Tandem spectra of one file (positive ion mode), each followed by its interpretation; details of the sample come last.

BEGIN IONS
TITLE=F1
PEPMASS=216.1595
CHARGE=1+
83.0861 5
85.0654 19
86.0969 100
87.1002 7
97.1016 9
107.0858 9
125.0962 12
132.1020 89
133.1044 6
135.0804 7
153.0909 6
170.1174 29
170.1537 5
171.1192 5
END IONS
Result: Ion formula C11H22NO3+; adduct and structure open. Likely class: Carboxylic acids and derivatives. Confidence 1.00. It comes off at 3.3 min.
Peak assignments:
  83.0861 C6H11+ loss of C5H11NO3
  85.0654 C5H9O+ loss of C6H13NO2
  86.0969 C5H12N+ loss of C6H10O3
  97.1016 C7H13+ loss of C4H9NO3
  107.0858 C8H11+ loss of C3H11NO3
  132.1020 C6H14NO2+ loss of C5H8O
  135.0804 C9H11O+ loss of C2H11NO2
  153.0909 C9H13O2+ loss of C2H9NO
  170.1174 C9H16NO2+ loss of C2H6O
  170.1537 C10H20NO+ loss of CH2O2

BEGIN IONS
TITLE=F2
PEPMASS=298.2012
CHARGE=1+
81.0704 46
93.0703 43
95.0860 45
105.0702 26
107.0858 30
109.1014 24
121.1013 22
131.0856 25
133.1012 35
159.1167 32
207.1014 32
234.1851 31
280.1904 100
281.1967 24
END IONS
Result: Ion formula C16H28NO4+; adduct and structure open. Confidence 0.99. It comes off at 3.5 min.
Peak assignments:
  81.0704 C6H9+
  93.0703 C7H9+
  95.0860 C7H11+
  105.0702 C8H9+ loss of C8H19NO4
  107.0858 C8H11+ loss of C8H17NO4
  109.1014 C8H13+ loss of C8H15NO4
  131.0856 C10H11+ loss of C6H17NO4
  159.1167 C12H15+ loss of C4H13NO4
  234.1851 C15H24NO+ loss of CH2O2 + H2O
  280.1904 C16H26NO3+ loss of H2O

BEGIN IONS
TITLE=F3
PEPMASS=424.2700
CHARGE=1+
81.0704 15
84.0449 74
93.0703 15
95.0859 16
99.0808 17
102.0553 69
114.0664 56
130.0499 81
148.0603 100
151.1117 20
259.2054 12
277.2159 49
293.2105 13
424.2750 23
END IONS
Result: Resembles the [M+H]+ spectrum of FA 16:3 amide of glutamic acid (m/z 380.2431); the precursor differs by +C2H4O. Likely C23H37NO6, observed as [M+H]+. The scaffold is a hypothesis. It comes off at 3.3 min.
Peak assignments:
  81.0704 C6H9+
  84.0449 C4H6NO+
  93.0703 C7H9+
  95.0859 C7H11+
  99.0808 C6H11O+
  102.0553 C4H8NO2+
  130.0499 C5H8NO3+
  148.0603 C5H10NO4+
  151.1117 C10H15O+
  259.2054 C18H27O+ loss of C5H11NO5
  277.2159 C18H29O2+ loss of C5H9NO4
  424.2750 C23H38NO6+ precursor

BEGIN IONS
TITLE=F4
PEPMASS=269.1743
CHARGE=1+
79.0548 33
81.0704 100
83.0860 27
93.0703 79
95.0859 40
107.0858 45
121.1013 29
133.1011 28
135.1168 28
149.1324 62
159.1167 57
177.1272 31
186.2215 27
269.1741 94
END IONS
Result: Ion formula C15H25O4+; adduct and structure open. Confidence 1.00. It comes off at 3.5 min.
Peak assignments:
  79.0548 C6H7+ loss of C9H18O4
  81.0704 C6H9+ loss of C9H16O4
  83.0860 C6H11+ loss of C9H14O4
  93.0703 C7H9+ loss of C8H16O4
  95.0859 C7H11+ loss of C8H14O4
  107.0858 C8H11+ loss of C7H14O4
  149.1324 C11H17+ loss of C4H8O4
  159.1167 C12H15+ loss of C3H10O4
  177.1272 C12H17O+ loss of C3H8O3
  269.1741 C15H25O4+ precursor

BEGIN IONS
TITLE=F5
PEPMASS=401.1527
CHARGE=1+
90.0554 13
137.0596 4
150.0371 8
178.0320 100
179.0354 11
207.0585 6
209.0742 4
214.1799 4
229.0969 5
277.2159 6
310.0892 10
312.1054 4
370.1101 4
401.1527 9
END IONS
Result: C21H25N2O4S+; most likely C21H24N2O4S as [M+H]+. No structure assigned. Likely class: Benzothiazepines. Confidence 0.99. It comes off at 3.3 min.
Chance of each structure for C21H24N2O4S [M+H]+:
  N-Desmethyl Diltiazem, CNCCN1C(=O)C(OC(C)=O)C(c2ccc(OC)cc2)Sc2ccccc21, p=0.49
  CC(=O)OC1C(=O)N(CCN(C)C)c2ccccc2SC1c1ccc(O)cc1, p=0.03
  something else, p=0.48
Peak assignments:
  90.0554 C3H8NO2+
  137.0596 C8H9O2+
  150.0371 C8H8NS+
  178.0320 C9H8NOS+
  207.0585 C10H11N2OS+ loss of C11H14O3
  209.0742 C10H13N2OS+ loss of C11H12O3
  229.0969 C13H13N2O2+ loss of C8H12O2S
  310.0892 C18H16NO2S+ loss of C3H9NO2
  312.1054 C18H18NO2S+ loss of C3H7NO2
  401.1527 C21H25N2O4S+ precursor

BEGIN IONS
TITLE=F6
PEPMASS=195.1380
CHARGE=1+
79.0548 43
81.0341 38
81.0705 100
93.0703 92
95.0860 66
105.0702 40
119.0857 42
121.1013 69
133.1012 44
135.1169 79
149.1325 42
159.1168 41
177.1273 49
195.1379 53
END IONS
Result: Ion formula C12H19O2+; adduct and structure open. Confidence 1.00. It comes off at 3.6 min.
Peak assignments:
  79.0548 C6H7+ loss of C6H12O2
  81.0341 C5H5O+ loss of C7H14O
  81.0705 C6H9+ loss of C6H10O2
  93.0703 C7H9+ loss of C5H10O2
  95.0860 C7H11+ loss of C5H8O2
  105.0702 C8H9+ loss of C4H10O2
  119.0857 C9H11+ loss of C3H8O2
  149.1325 C11H17+ loss of CH2O2
  159.1168 C12H15+ loss of 2 H2O
  177.1273 C12H17O+ loss of H2O
  195.1379 C12H19O2+ precursor

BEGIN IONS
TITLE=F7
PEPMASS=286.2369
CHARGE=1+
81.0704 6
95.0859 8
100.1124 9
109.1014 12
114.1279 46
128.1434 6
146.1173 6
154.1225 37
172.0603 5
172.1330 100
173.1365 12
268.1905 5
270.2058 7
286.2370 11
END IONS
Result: Ion formula C16H32NO3+; adduct and structure open. Confidence 0.99. It comes off at 3.3 min.
Peak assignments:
  81.0704 C6H9+
  95.0859 C7H11+ loss of C9H21NO3
  100.1124 C6H14N+ loss of C10H18O3
  109.1014 C8H13+ loss of C8H19NO3
  114.1279 C7H16N+ loss of C9H16O3
  128.1434 C8H18N+ loss of C8H14O3
  146.1173 C7H16NO2+ loss of C9H16O
  154.1225 C9H16NO+ loss of C7H16O2
  172.1330 C9H18NO2+ loss of C7H14O
  270.2058 C15H28NO3+ loss of CH4
  286.2370 C16H32NO3+ precursor

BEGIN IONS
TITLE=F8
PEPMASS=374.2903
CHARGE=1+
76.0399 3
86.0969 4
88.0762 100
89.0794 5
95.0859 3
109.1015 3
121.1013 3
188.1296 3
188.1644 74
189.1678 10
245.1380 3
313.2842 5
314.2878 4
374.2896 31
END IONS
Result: Ion formula probably C20H40NO5+. Confidence 0.76. It comes off at 3.3 min.
Peak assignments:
  88.0762 C4H10NO+
  188.1644 C10H22NO2+ loss of C10H18O3
  374.2896 C20H40NO5+ precursor

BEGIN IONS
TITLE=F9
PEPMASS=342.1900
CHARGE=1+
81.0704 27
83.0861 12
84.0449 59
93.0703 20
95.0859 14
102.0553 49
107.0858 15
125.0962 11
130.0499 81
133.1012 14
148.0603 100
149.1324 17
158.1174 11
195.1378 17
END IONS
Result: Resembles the [M+H-H2O]+ spectrum of 3-hydroxylauroyl glutamic acid (CCCCCCCCCC(O)CC(=O)NC(CCC(=O)O)C(=O)O, m/z 328.2118); the precursor differs by +O -H2. Ion formula C17H28NO6+. The link is tentative. It comes off at 3.3 min.
Peak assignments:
  81.0704 C6H9+
  83.0861 C6H11+
  84.0449 C4H6NO+
  93.0703 C7H9+
  95.0859 C7H11+
  102.0553 C4H8NO2+
  107.0858 C8H11+
  130.0499 C5H8NO3+
  148.0603 C5H10NO4+ loss of C12H18O2
  195.1378 C12H19O2+ loss of C5H9NO4

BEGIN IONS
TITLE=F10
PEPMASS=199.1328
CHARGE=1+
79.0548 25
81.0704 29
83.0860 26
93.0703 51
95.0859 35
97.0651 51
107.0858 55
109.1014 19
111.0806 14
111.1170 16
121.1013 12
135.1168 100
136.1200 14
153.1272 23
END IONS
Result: Ion formula C11H19O3+; adduct and structure open. Confidence 1.00. It comes off at 3.6 min.
Peak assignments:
  79.0548 C6H7+ loss of C5H12O3
  81.0704 C6H9+ loss of C5H10O3
  83.0860 C6H11+ loss of C5H8O3
  93.0703 C7H9+ loss of C4H10O3
  95.0859 C7H11+ loss of C4H8O3
  97.0651 C6H9O+ loss of C5H10O2
  107.0858 C8H11+ loss of C3H8O3
  109.1014 C8H13+ loss of C3H6O3
  111.0806 C7H11O+ loss of C4H8O2
  111.1170 C8H15+ loss of C3H4O3
  153.1272 C10H17O+ loss of CH2O2

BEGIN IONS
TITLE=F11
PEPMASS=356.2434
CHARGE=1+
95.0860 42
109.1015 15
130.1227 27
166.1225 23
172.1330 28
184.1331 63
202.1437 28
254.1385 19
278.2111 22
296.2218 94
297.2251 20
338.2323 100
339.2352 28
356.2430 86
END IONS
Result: Ion formula C19H34NO5+; adduct and structure open. Confidence 0.99. It comes off at 3.4 min.
Peak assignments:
  95.0860 C7H11+
  109.1015 C8H13+
  130.1227 C7H16NO+
  166.1225 C10H16NO+ loss of C9H18O4
  172.1330 C9H18NO2+ loss of C10H16O3
  184.1331 C10H18NO2+ loss of C9H16O3
  202.1437 C10H20NO3+ loss of C9H14O2
  254.1385 C13H20NO4+ loss of C6H14O
  278.2111 C17H28NO2+ loss of C2H6O3
  296.2218 C17H30NO3+ loss of C2H4O2
  338.2323 C19H32NO4+ loss of H2O
  356.2430 C19H34NO5+ precursor

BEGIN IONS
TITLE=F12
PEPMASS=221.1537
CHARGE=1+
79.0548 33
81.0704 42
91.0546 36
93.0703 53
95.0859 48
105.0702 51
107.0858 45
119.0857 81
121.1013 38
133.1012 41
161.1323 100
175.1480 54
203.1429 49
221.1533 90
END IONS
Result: Ion formula C14H21O2+; adduct and structure open. Confidence 1.00. It comes off at 3.3 min.
Peak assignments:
  79.0548 C6H7+ loss of C8H14O2
  81.0704 C6H9+ loss of C8H12O2
  91.0546 C7H7+ loss of C7H14O2
  93.0703 C7H9+ loss of C7H12O2
  95.0859 C7H11+ loss of C7H10O2
  105.0702 C8H9+ loss of C6H12O2
  107.0858 C8H11+ loss of C6H10O2
  119.0857 C9H11+ loss of C5H10O2
  161.1323 C12H17+ loss of C2H4O2
  175.1480 C13H19+ loss of CH2O2
  203.1429 C14H19O+ loss of H2O
  221.1533 C14H21O2+ precursor

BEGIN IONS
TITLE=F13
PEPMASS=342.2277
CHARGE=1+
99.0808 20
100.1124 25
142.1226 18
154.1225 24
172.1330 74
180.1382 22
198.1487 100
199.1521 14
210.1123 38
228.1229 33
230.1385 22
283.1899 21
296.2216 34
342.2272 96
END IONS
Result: C18H32NO5+; most likely C18H31NO5 as [M+H]+. No structure assigned. Likely class: Carboxylic acids and derivatives. Confidence 0.92. It comes off at 3.3 min.
Peak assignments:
  99.0808 C6H11O+
  100.1124 C6H14N+
  142.1226 C8H16NO+
  154.1225 C9H16NO+ loss of C9H16O4
  172.1330 C9H18NO2+ loss of C9H14O3
  180.1382 C11H18NO+ loss of C7H14O4
  198.1487 C11H20NO2+ loss of C7H12O3
  210.1123 C11H16NO3+ loss of C7H16O2
  228.1229 C11H18NO4+ loss of C7H14O
  230.1385 C11H20NO4+ loss of C7H12O
  283.1899 C16H27O4+ loss of C2H5NO
  296.2216 C17H30NO3+ loss of CH2O2
  342.2272 C18H32NO5+ precursor

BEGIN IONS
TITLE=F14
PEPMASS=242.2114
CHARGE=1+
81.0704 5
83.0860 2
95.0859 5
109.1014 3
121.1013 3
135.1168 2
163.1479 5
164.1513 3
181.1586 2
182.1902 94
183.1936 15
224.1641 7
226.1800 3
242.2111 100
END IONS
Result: C14H28NO2+; most likely C14H27NO2 as [M+H]+. No structure assigned. Confidence 0.91. It comes off at 3.6 min.
Peak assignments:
  81.0704 C6H9+ loss of C8H19NO2
  95.0859 C7H11+ loss of C7H17NO2
  163.1479 C12H19+ loss of C2H9NO2
  182.1902 C12H24N+ loss of C2H4O2
  242.2111 C14H28NO2+ precursor

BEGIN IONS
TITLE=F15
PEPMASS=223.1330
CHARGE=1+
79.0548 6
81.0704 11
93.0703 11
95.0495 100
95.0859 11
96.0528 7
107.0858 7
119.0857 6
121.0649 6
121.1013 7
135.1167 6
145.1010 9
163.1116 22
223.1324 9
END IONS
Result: Ion formula C13H19O3+; adduct and structure open. Confidence 0.99. It comes off at 3.5 min.
Peak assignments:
  79.0548 C6H7+ loss of C7H12O3
  81.0704 C6H9+ loss of C7H10O3
  93.0703 C7H9+ loss of C6H10O3
  95.0495 C6H7O+ loss of C7H12O2
  95.0859 C7H11+ loss of C6H8O3
  107.0858 C8H11+ loss of C5H8O3
  119.0857 C9H11+ loss of C4H8O3
  121.0649 C8H9O+ loss of C5H10O2
  145.1010 C11H13+ loss of C2H6O3
  163.1116 C11H15O+ loss of C2H4O2
  223.1324 C13H19O3+ precursor

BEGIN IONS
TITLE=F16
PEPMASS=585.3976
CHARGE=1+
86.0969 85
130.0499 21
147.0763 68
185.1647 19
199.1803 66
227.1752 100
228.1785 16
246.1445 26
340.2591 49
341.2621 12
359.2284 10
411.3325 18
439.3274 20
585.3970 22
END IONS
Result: C28H53N6O7+; most likely C28H52N6O7 as [M+H]+. No structure assigned. Likely class: Carboxylic acids and derivatives. Confidence 0.99. It comes off at 3.4 min.
Peak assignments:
  86.0969 C5H12N+
  130.0499 C5H8NO3+
  147.0763 C5H11N2O3+
  185.1647 C10H21N2O+
  199.1803 C11H23N2O+
  227.1752 C12H23N2O2+
  246.1445 C10H20N3O4+
  340.2591 C18H34N3O3+
  359.2284 C16H31N4O5+
  411.3325 C22H43N4O3+ loss of C6H10N2O4
  439.3274 C23H43N4O4+ loss of C5H10N2O3
  585.3970 C28H53N6O7+ precursor

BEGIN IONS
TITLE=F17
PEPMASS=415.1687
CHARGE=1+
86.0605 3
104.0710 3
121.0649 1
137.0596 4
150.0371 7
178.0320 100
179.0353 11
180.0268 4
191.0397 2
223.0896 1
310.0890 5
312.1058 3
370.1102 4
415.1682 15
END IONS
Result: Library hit: Diltiazem; C22H26N2O4S; [M+H]+; CN(C)CCN1C(=O)C(OC(C)=O)C(c2ccc(OC)cc2)Sc2ccccc21. Isomers are not excluded. Compound class: Organoheterocyclic compounds > Benzothiazepines. It comes off at 3.4 min.
Peak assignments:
  121.0649 C8H9O+
  137.0596 C8H9O2+
  150.0371 C8H8NS+
  178.0320 C9H8NOS+
  223.0896 C11H15N2OS+ loss of C11H12O3
  310.0890 C18H16NO2S+ loss of C4H11NO2
  312.1058 C18H18NO2S+ loss of C4H9NO2
  370.1102 C20H20NO4S+ loss of C2H7N
  415.1682 C22H27N2O4S+ precursor

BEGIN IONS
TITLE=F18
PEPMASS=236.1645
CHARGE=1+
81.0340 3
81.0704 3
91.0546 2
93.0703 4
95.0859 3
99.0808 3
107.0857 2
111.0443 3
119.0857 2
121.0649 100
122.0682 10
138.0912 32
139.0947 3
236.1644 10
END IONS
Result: C14H22NO2+; most likely C14H21NO2 as [M+H]+. No structure assigned. Likely class: Phenols. Confidence 0.98. It comes off at 3.5 min.
Chance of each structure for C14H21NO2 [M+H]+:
  N-hexanoyltyramine, CCCCCC(=O)NCCc1ccc(O)cc1, p=0.30
  something else, p=0.70
Peak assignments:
  93.0703 C7H9+ loss of C7H13NO2
  121.0649 C8H9O+ loss of C6H13NO
  138.0912 C8H12NO+ loss of C6H10O
  236.1644 C14H22NO2+ precursor

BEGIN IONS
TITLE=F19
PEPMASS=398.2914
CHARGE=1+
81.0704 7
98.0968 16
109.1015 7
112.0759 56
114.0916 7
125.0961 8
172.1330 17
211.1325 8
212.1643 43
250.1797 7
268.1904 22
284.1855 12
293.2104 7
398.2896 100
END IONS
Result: Ion formula C22H40NO5+; adduct and structure open. Confidence 0.95. It comes off at 3.6 min.
Peak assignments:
  81.0704 C6H9+
  98.0968 C6H12N+
  109.1015 C8H13+
  112.0759 C6H10NO+
  114.0916 C6H12NO+
  172.1330 C9H18NO2+
  211.1325 C12H19O3+ loss of C10H21NO2
  212.1643 C12H22NO2+ loss of C10H18O3
  250.1797 C15H24NO2+ loss of C7H16O3
  268.1904 C15H26NO3+ loss of C7H14O2
  284.1855 C15H26NO4+ loss of C7H14O
  398.2896 C22H40NO5+ precursor

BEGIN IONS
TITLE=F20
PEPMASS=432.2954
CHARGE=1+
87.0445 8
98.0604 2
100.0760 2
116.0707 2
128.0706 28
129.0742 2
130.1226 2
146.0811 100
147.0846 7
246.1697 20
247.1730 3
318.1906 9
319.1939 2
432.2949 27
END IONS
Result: Ion formula probably C22H42NO7+. Confidence 0.76. It comes off at 3.3 min.
Peak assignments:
  87.0445 C4H7O2+
  128.0706 C6H10NO2+
  146.0811 C6H12NO3+
  246.1697 C12H24NO4+ loss of C10H18O3
  318.1906 C15H28NO6+ loss of C7H14O
  432.2949 C22H42NO7+ precursor

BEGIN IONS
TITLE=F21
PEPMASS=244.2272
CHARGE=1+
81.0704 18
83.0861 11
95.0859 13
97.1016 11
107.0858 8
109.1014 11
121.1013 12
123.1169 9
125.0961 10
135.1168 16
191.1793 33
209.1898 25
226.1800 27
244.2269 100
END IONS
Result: Ion formula C14H30NO2+; adduct and structure open. Confidence 1.00. It comes off at 3.6 min.
Peak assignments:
  81.0704 C6H9+ loss of C8H21NO2
  83.0861 C6H11+ loss of C8H19NO2
  95.0859 C7H11+ loss of C7H19NO2
  97.1016 C7H13+ loss of C7H17NO2
  107.0858 C8H11+ loss of C6H19NO2
  109.1014 C8H13+ loss of C6H17NO2
  123.1169 C9H15+ loss of C5H15NO2
  191.1793 C14H23+ loss of 2 H2O + NH3
  209.1898 C14H25O+ loss of H2O + NH3
  244.2269 C14H30NO2+ precursor

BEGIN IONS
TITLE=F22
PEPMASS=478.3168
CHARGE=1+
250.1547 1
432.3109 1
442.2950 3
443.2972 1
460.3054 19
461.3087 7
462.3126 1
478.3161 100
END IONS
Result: C27H44NO6+; most likely C27H43NO6 as [M+H]+. No structure assigned. Likely class: Steroids and steroid derivatives. Confidence 0.94. It comes off at 3.5 min.
Chance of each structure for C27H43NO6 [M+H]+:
  Pingbeimine C, CC1CCC2N(C1)CC1C(C(O)CC3(O)C1CC1C3C(O)C(=O)C3CC(O)CCC31C)C2(C)O, p=0.23
  CC1CCC2N(C1)CC1CC3CC4C(C(O)C(=O)C5CC(O)CCC54C)C3(O)C(O)C1C2(C)O, p=0.04
  something else, p=0.73
Peak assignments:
  442.2950 C27H40NO4+ loss of 2 H2O
  460.3054 C27H42NO5+ loss of H2O
  478.3161 C27H44NO6+ precursor

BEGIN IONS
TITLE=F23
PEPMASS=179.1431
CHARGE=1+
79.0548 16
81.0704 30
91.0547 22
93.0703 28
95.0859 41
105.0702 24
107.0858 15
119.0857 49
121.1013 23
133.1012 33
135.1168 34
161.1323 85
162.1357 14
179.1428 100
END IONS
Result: Ion formula C12H19O+; adduct and structure open. Confidence 1.00. It comes off at 3.5 min.
Peak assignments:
  79.0548 C6H7+ loss of C6H12O
  81.0704 C6H9+ loss of C6H10O
  91.0547 C7H7+ loss of C5H12O
  93.0703 C7H9+ loss of C5H10O
  95.0859 C7H11+ loss of C5H8O
  105.0702 C8H9+ loss of C4H10O
  107.0858 C8H11+ loss of C4H8O
  119.0857 C9H11+ loss of C3H8O
  161.1323 C12H17+ loss of H2O
  179.1428 C12H19O+ precursor

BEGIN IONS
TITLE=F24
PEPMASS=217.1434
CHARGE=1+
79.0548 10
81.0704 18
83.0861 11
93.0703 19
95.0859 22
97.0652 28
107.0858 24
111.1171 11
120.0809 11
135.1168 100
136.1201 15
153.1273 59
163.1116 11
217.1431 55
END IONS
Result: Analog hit: Dodecanedioic acid | O=C(O)CCCCCCCCCCC(=O)O | [M+H]+ | delta -14.0157 | -CH2. Likely C11H20O4, observed as [M+H]+. Probably one CH2 fewer (demethylated form or lower homolog); the site is not known. Treat the relationship as a lead only. It comes off at 3.6 min.
Peak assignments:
  79.0548 C6H7+ loss of C5H14O4
  81.0704 C6H9+ loss of C5H12O4
  83.0861 C6H11+ loss of C5H10O4
  93.0703 C7H9+ loss of C4H12O4
  95.0859 C7H11+ loss of C4H10O4
  97.0652 C6H9O+ loss of C5H12O3
  107.0858 C8H11+ loss of C3H10O4
  111.1171 C8H15+ loss of C3H6O4
  153.1273 C10H17O+ loss of CH2O2 + H2O
  163.1116 C11H15O+ loss of 3 H2O
  217.1431 C11H21O4+ precursor

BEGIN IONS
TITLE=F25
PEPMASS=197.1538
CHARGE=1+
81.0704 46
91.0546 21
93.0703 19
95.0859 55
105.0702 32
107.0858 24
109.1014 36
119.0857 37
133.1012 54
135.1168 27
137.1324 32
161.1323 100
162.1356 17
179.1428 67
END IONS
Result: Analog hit: 3-hydroxylauric acid | CCCCCCCCCC(O)CC(=O)O | [M+H-H2O]+ | delta -2.0157 | -H2. That gives C12H21O2+. The link is tentative. It comes off at 3.4 min.
Peak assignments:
  81.0704 C6H9+ loss of C6H12O2
  91.0546 C7H7+ loss of C5H14O2
  93.0703 C7H9+ loss of C5H12O2
  95.0859 C7H11+ loss of C5H10O2
  105.0702 C8H9+ loss of C4H12O2
  107.0858 C8H11+ loss of C4H10O2
  109.1014 C8H13+ loss of C4H8O2
  119.0857 C9H11+ loss of C3H10O2
  137.1324 C10H17+ loss of C2H4O2
  161.1323 C12H17+ loss of 2 H2O
  179.1428 C12H19O+ loss of H2O

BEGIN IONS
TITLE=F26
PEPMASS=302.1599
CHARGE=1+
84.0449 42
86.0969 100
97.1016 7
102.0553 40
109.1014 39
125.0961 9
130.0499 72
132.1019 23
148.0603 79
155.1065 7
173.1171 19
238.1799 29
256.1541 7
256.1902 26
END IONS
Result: C14H24NO6+; most likely C14H23NO6 as [M+H]+. No structure assigned. Likely class: Carboxylic acids and derivatives. Confidence 0.97. It comes off at 3.3 min.
Peak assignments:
  84.0449 C4H6NO+
  86.0969 C5H12N+
  97.1016 C7H13+
  102.0553 C4H8NO2+
  109.1014 C8H13+ loss of C6H11NO6
  130.0499 C5H8NO3+ loss of C9H16O3
  132.1019 C6H14NO2+ loss of C8H10O4
  148.0603 C5H10NO4+ loss of C9H14O2
  155.1065 C9H15O2+ loss of C5H9NO4
  173.1171 C9H17O3+ loss of C5H7NO3
  256.1541 C13H22NO4+ loss of CH2O2

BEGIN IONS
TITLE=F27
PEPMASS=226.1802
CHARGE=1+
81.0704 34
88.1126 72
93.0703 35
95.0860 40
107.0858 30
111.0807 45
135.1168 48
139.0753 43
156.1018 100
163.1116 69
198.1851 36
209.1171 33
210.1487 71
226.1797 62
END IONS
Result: Ion formula C13H24NO2+; adduct and structure open. This ion alone may not settle the call. Confidence 0.98. It comes off at 3.4 min.
Peak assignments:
  81.0704 C6H9+ loss of C7H15NO2
  88.1126 C5H14N+ loss of C8H10O2
  93.0703 C7H9+ loss of C6H15NO2
  95.0860 C7H11+ loss of C6H13NO2
  107.0858 C8H11+ loss of C5H13NO2
  111.0807 C7H11O+ loss of C6H13NO
  139.0753 C8H11O2+ loss of C5H13N
  156.1018 C8H14NO2+ loss of C5H10
  163.1116 C11H15O+ loss of C2H9NO
  198.1851 C12H24NO+ loss of CO
  210.1487 C12H20NO2+ loss of CH4
  226.1797 C13H24NO2+ precursor

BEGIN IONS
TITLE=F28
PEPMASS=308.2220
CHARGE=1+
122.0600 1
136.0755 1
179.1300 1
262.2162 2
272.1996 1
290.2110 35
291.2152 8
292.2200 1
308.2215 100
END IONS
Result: C18H30NO3+; most likely C18H29NO3 as [M+H]+. No structure assigned. Confidence 0.99. It comes off at 3.3 min.
Chance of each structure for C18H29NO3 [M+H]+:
  1-hydroxy-12-(5-hydroxy-6-methylpyridin-2-yl)dodecan-6-one, Cc1nc(CCCCCCC(=O)CCCCCO)ccc1O, p=0.06
  12-(4-hydroxyanilino)dodecanoic acid, O=C(O)CCCCCCCCCCCNc1ccc(O)cc1, p=0.04
  O=C(O)CC1(CN2CC3(CCCCC3)CC2=O)CCCCC1, p=0.03
  something else, p=0.87
Peak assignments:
  262.2162 C17H28NO+ loss of CH2O2
  290.2110 C18H28NO2+ loss of H2O
  308.2215 C18H30NO3+ precursor

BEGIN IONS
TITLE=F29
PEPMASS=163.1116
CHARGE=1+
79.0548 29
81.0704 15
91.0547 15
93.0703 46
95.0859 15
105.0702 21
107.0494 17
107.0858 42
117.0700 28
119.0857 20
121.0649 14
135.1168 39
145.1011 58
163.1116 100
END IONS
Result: Ion formula C11H15O+; adduct and structure open. Confidence 1.00. It comes off at 3.3 min.
Peak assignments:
  79.0548 C6H7+ loss of C5H8O
  81.0704 C6H9+ loss of C5H6O
  91.0547 C7H7+ loss of C4H8O
  93.0703 C7H9+ loss of C4H6O
  95.0859 C7H11+ loss of C4H4O
  105.0702 C8H9+ loss of C3H6O
  107.0494 C7H7O+ loss of C4H8
  107.0858 C8H11+ loss of C3H4O
  117.0700 C9H9+ loss of C2H6O
  119.0857 C9H11+ loss of C2H4O
  121.0649 C8H9O+ loss of C3H6
  145.1011 C11H13+ loss of H2O
  163.1116 C11H15O+ precursor

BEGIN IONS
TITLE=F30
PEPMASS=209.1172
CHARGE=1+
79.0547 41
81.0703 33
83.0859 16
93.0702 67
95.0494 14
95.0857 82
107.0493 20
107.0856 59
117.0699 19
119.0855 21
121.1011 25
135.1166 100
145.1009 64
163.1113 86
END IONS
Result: Ion formula C12H17O3+; adduct and structure open. Confidence 1.00. It comes off at 3.3 min.
Peak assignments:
  79.0547 C6H7+ loss of C6H10O3
  81.0703 C6H9+ loss of C6H8O3
  83.0859 C6H11+ loss of C6H6O3
  93.0702 C7H9+ loss of C5H8O3
  95.0494 C6H7O+ loss of C6H10O2
  95.0857 C7H11+ loss of C5H6O3
  107.0493 C7H7O+ loss of C5H10O2
  107.0856 C8H11+ loss of C4H6O3
  117.0699 C9H9+ loss of C3H8O3
  119.0855 C9H11+ loss of C3H6O3
  145.1009 C11H13+ loss of CH2O2 + H2O
  163.1113 C11H15O+ loss of CH2O2

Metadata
Species named by the depositors: Homo sapiens
Instrument: Q Exactive
Preparation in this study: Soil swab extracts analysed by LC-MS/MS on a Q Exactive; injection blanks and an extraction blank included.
This injection: material: soil beneath corpse left hip; health: post rupture; time: 18 days since placement; setting: pine forest; treatment: corpse decomposition
Project: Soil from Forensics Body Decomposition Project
Keywords: Corpse, Swab, Decomposition
